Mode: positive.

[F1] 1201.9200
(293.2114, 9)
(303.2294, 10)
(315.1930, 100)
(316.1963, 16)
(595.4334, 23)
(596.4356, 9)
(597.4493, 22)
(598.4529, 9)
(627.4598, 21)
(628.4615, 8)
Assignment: Unassigned. Elutes at 392 s.

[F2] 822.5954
(85.0290, 48) <C4H5O2+>
(121.1014, 18)
(129.0548, 23) <C6H9O3+>
(135.1169, 21) <C10H15+>
(163.0603, 21) <C6H11O5+>
(191.1794, 46) <C14H23+>
(209.1900, 50) <C14H25O+>
(237.2214, 20) <C16H29O+>
(241.2161, 100) <C15H29O2+>
(255.2318, 22) <C16H31O2+>
Assignment: Likely formula C43H80O13 ([M+NH4]+, ion C43H84NO13+). (p = 0.93). Elutes at 393 s.

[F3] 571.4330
(81.0705, 3) <C6H9+>
(95.0870, 3)
(109.1016, 1) <C8H13+>
(125.0965, 1) <C8H13O+>
(279.2319, 1) <C18H31O2+>
(315.1929, 14) <C18H28NaO3+>
(316.1962, 3)
(554.4551, 6)
(555.4580, 2)
(571.4327, 100) <C34H60NaO5+ (precursor)>
Assignment: Likely formula C34H60O5 ([M+Na]+, ion C34H60NaO5+). (p = 0.94). Elutes at 396 s.

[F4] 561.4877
(81.0705, 100) <C6H9+>
(83.0861, 40) <C6H11+>
(93.0703, 24) <C7H9+>
(95.0860, 96) <C7H11+>
(97.1016, 37) <C7H13+>
(109.1015, 46) <C8H13+>
(121.1013, 24)
(123.1170, 29)
(279.2317, 26) <C18H31O2+>
(561.4915, 29) <C36H65O4+ (precursor)>
Assignment: The ion is C36H65O4+. (p = 1.00). Elutes at 399 s.

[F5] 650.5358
(81.0705, 56) <C6H9+>
(93.0704, 24) <C7H9+>
(95.0860, 56) <C7H11+>
(109.1015, 36) <C8H13+>
(261.2212, 25) <C18H29O+>
(337.2736, 100) <C21H37O3+>
(338.2769, 27)
(339.2890, 27) <C21H39O3+>
(353.2684, 39) <C21H37O4+>
(615.4984, 29) <C39H67O5+ (H2O + NH3 lost)>
Assignment: Likely formula C39H68O6 ([M+NH4]+, ion C39H72NO6+). (p = 0.96). Elutes at 405 s.

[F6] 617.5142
(81.0705, 68) <C6H9+>
(93.0704, 42) <C7H9+>
(95.0860, 75) <C7H11+>
(109.1015, 39) <C8H13+>
(121.1014, 45)
(135.1169, 34) <C10H15+>
(261.2213, 41) <C18H29O+>
(335.2642, 36)
(339.2893, 61) <C21H39O3+>
(617.5139, 100) <C39H69O5+ (precursor)>
Assignment: Best ion formula, uncertain: C39H69O5+. (p = 0.70). Elutes at 406 s.

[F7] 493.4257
(153.0546, 13) <C8H9O3+>
(223.1330, 8) <C13H19O3+>
(237.1482, 10) <C14H21O3+>
(251.1643, 10) <C15H23O3+>
(265.1796, 11) <C16H25O3+>
(279.1954, 10) <C17H27O3+>
(293.2106, 10) <C18H29O3+>
(307.2270, 9) <C19H31O3+>
(475.4146, 100) <C31H55O3+ (H2O lost)>
(476.4181, 46)
Assignment: The ion is C31H57O4+. Class: Fatty Acyls. (p = 0.99). Elutes at 408 s.

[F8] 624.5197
(81.0705, 27) <C6H9+>
(93.0704, 18) <C7H9+>
(95.0860, 30) <C7H11+>
(109.1015, 21) <C8H13+>
(261.2211, 16) <C18H29O+>
(277.2159, 19) <C18H29O2+>
(313.2736, 100) <C19H37O3+>
(314.2771, 17)
(335.2581, 22) <C21H35O3+>
(589.4829, 26) <C37H65O5+ (H2O + NH3 lost)>
Assignment: Likely formula C37H66O6 ([M+NH4]+, ion C37H70NO6+). (p = 0.97). Elutes at 408 s.

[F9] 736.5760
(81.0705, 17) <C6H9+>
(95.0860, 19) <C7H11+>
(259.2419, 15) <C19H31+>
(276.2685, 100) <C19H34N+>
(277.2727, 23)
(280.2632, 35) <C18H34NO+>
(510.5034, 14) <C36H64N+>
(538.4984, 34) <C37H64NO+>
(539.5011, 15)
(556.5080, 20)
Assignment: Likely formula C43H77NO8 ([M+H]+, ion C43H78NO8+). (p = 0.93). Elutes at 408 s.

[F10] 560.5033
(81.0705, 7) <C6H9+>
(93.0705, 4) <C7H9+>
(94.0657, 8) <C6H8N+>
(95.0860, 7) <C7H11+>
(109.1015, 4) <C8H13+>
(250.2531, 6) <C17H32N+>
(262.2529, 100) <C18H32N+>
(263.2565, 23)
(280.2635, 12) <C18H34NO+>
(542.4938, 7) <C36H64NO2+ (H2O lost)>
Assignment: Likely formula C36H65NO3 ([M+H]+, ion C36H66NO3+). (p = 0.91). Elutes at 409 s.

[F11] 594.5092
(81.0704, 9) <C6H9+>
(93.0703, 11) <C7H9+>
(95.0860, 8) <C7H11+>
(121.1013, 10)
(137.0960, 8) <C9H13O+>
(151.1117, 9) <C10H15O+>
(277.2160, 81) <C18H29O2+>
(278.2194, 19)
(295.2265, 100) <C18H31O3+>
(296.2299, 23)
Assignment: Likely formula C36H64O5 ([M+NH4]+, ion C36H68NO5+). (p = 0.90). Elutes at 412 s.

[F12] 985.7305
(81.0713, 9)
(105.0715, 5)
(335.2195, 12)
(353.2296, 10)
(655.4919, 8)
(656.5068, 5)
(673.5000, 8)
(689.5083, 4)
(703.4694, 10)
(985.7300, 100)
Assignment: Not annotated. Elutes at 418 s.

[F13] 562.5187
(81.0705, 4)
(82.0657, 5) <C5H8N+>
(95.0860, 4) <C7H11+>
(252.2685, 9) <C17H34N+>
(262.2528, 8) <C18H32N+>
(264.2684, 100) <C18H34N+>
(265.2718, 23)
(282.2789, 11) <C18H36NO+>
(544.5092, 6) <C36H66NO2+ (H2O lost)>
(545.5134, 3)
Assignment: Fragments are those of a ceramide. Mass fits Cer 18:1;O2/18:2, C36H67NO3, as [M+H]+. Elutes at 428 s.

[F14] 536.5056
(94.0656, 8) <C6H8N+>
(250.2529, 6) <C17H32N+>
(256.2633, 4)
(262.2145, 4)
(262.2269, 5)
(262.2529, 100) <C18H32N+>
(263.2562, 25)
(280.2635, 13) <C18H34NO+>
(518.4932, 9) <C34H64NO2+ (H2O lost)>
(519.4961, 4)
Assignment: Likely formula C34H65NO3 ([M+H]+, ion C34H66NO3+). (p = 0.94). Elutes at 432 s.

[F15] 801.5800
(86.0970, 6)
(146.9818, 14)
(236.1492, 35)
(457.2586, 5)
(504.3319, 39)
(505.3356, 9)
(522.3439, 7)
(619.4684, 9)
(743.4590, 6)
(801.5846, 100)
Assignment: Not annotated. Elutes at 434 s.

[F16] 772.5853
(81.0713, 14)
(95.0860, 18) <C7H11+>
(157.1246, 14)
(184.0735, 100) <C5H15NO4P+>
(236.1495, 16) <C10H22NO5+>
(311.2579, 60) <C19H35O3+>
(339.2892, 50) <C21H39O3+>
(575.5031, 32) <C37H67O4+>
(576.5084, 17)
(772.5805, 13) <C43H83NO8P+ (precursor)>
Assignment: The ion is C43H83NO8P+. (p = 0.95). Elutes at 434 s.

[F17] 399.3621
(81.0705, 8) <C6H9+>
(83.0497, 6) <C5H7O+>
(95.0860, 9) <C7H11+>
(97.0652, 96) <C6H9O+>
(98.0685, 7)
(109.0651, 100) <C7H9O+>
(110.0684, 8)
(123.0806, 10) <C8H11O+>
(381.3514, 9) <C28H45+ (H2O lost)>
(399.3620, 68) <C28H47O+ (precursor)>
Assignment: The ion is C28H47O+. (p = 1.00). Elutes at 435 s.

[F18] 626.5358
(81.0705, 28) <C6H9+>
(95.0860, 36) <C7H11+>
(109.1014, 24) <C8H13+>
(135.1169, 14) <C10H15+>
(261.2215, 17) <C18H29O+>
(279.2317, 18) <C18H31O2+>
(313.2734, 100) <C19H37O3+>
(314.2768, 22)
(353.2682, 31) <C21H37O4+>
(591.4976, 23) <C37H67O5+ (H2O + NH3 lost)>
Assignment: Best ion formula, uncertain: C37H72NO6+. Elutes at 437 s.

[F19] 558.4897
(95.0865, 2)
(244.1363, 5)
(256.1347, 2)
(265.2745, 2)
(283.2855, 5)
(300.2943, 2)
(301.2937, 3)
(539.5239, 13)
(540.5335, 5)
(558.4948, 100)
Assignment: Not annotated. Elutes at 438 s.

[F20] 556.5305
(256.2633, 25) <C16H34NO+>
(264.2685, 59) <C18H34N+>
(282.2790, 70) <C18H36NO+>
(283.2827, 16)
(300.2896, 55) <C18H38NO2+>
(318.3000, 20) <C18H40NO3+>
(520.5087, 14) <C34H66NO2+ (2 H2O lost)>
(538.5193, 100) <C34H68NO3+ (H2O lost)>
(539.5226, 51)
(556.5335, 14) <C34H70NO4+ (precursor)>
Assignment: The ion is C34H70NO4+. Class: Sphingolipids. (p = 1.00). Elutes at 441 s.

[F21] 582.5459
(81.0705, 17) <C6H9+>
(95.0860, 19) <C7H11+>
(264.2685, 70) <C18H34N+>
(265.2518, 17)
(282.2790, 84) <C18H36NO+>
(283.2825, 19)
(300.2896, 60) <C18H38NO2+>
(318.3001, 21) <C18H40NO3+>
(564.5352, 100) <C36H70NO3+ (H2O lost)>
(565.5385, 52)
Assignment: The ion is C36H72NO4+. (p = 1.00). Elutes at 443 s.

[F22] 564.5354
(81.0705, 20) <C6H9+>
(95.0861, 24) <C7H11+>
(109.1016, 13) <C8H13+>
(266.2842, 38) <C18H36N+>
(267.2880, 9)
(284.2948, 58) <C18H38NO+>
(285.2980, 14)
(302.3052, 10) <C18H40NO2+>
(546.5247, 100) <C36H68NO2+ (H2O lost)>
(547.5279, 51)
Assignment: The ion is C36H70NO3+. (p = 1.00). Elutes at 448 s.

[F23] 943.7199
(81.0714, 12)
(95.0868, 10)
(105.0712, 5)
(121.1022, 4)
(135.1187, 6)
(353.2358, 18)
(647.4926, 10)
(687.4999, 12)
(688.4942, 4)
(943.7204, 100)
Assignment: Not annotated. Elutes at 456 s.

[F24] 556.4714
(81.0705, 4) <C6H9+>
(125.0964, 6) <C8H13O+>
(301.2189, 3)
(414.3732, 13) <C28H48NO+>
(415.3758, 4)
(510.4754, 2)
(538.4618, 28) <C36H60NO2+ (H2O lost)>
(539.4645, 15)
(540.4791, 2)
(556.4724, 100) <C36H62NO3+ (precursor)>
Assignment: The ion is C36H62NO3+. (p = 0.97). Elutes at 458 s.

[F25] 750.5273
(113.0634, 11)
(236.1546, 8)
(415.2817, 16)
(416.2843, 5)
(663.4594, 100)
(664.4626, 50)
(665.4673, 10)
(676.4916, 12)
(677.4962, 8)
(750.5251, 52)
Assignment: No annotation. Elutes at 461 s.

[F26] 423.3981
(81.0705, 44) <C6H9+>
(95.0860, 100) <C7H11+>
(107.0859, 35) <C8H11+>
(109.1015, 82) <C8H13+>
(121.1014, 45)
(123.1170, 67)
(135.1169, 51) <C10H15+>
(149.1345, 73)
(205.1951, 43) <C15H25+>
(423.3982, 45) <C31H51+ (precursor)>
Assignment: The ion is C31H51+. (p = 0.92). Elutes at 461 s.

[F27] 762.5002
(81.0705, 14) <C6H9+>
(95.0860, 12) <C7H11+>
(120.9664, 87)
(164.0083, 100) <C2H8NNaO4P+>
(184.0734, 33)
(599.5032, 13)
(621.4852, 40) <C39H66NaO4+>
(622.4886, 21)
(719.4620, 17) <C39H69NaO8P+ (C2H5N lost)>
(762.5017, 26) <C41H74NNaO8P+ (precursor)>
Assignment: The ion is C41H74NNaO8P+. (p = 0.94). Elutes at 465 s.

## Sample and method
Sample origin: Zea mays
MS platform: Q-Exactive
Run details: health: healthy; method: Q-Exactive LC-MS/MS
Study: 3D-Maize I
